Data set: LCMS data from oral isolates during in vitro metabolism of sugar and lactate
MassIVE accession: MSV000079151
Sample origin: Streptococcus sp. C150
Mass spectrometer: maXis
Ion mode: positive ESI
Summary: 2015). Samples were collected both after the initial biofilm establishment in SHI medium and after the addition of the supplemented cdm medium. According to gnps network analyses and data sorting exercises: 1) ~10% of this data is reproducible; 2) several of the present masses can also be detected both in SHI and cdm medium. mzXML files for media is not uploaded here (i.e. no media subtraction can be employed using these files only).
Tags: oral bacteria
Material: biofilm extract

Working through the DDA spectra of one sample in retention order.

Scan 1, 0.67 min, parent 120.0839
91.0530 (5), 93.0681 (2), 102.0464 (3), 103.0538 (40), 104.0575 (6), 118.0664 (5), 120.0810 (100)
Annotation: The ion is C8H10N+.

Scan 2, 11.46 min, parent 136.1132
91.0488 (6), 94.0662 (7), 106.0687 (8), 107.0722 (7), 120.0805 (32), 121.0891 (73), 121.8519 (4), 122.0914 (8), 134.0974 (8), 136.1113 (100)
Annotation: The ion is C9H14N+. Class: Pyridines and derivatives.

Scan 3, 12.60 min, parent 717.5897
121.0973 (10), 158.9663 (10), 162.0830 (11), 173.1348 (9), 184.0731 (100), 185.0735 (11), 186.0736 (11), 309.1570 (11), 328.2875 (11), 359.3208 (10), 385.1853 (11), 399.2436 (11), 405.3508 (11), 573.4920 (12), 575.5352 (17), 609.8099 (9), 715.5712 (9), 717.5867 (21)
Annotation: SM 35:1;O2, C40H81N2O6P, [M+H]+; sphingomyelin by its class-specific fragments.

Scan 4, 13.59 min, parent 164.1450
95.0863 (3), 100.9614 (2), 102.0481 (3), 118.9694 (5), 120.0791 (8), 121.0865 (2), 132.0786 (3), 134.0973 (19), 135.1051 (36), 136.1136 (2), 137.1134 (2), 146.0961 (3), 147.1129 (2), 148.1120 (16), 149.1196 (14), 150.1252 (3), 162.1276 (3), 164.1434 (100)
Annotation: C11H18N+; most likely C11H17N as [M+H]+. No structure assigned. Class: Pyridines and derivatives.

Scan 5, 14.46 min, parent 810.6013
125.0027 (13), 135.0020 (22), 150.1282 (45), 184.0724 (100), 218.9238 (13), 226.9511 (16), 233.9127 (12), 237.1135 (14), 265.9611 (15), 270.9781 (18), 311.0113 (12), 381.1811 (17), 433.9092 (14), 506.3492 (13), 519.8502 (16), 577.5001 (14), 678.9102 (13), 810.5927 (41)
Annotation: Fragments are those of a phosphatidylcholine. Mass fits PC 38:4, C46H84NO8P, as [M+H]+. Only the total of carbons and double bonds is known.

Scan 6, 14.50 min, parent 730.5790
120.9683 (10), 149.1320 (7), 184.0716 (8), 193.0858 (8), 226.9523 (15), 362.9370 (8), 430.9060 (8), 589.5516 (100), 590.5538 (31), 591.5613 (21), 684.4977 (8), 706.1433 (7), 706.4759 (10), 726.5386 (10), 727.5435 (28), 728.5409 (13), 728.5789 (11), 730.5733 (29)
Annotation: The ion is C41H81NO7P+. Class: Glycerophospholipids.
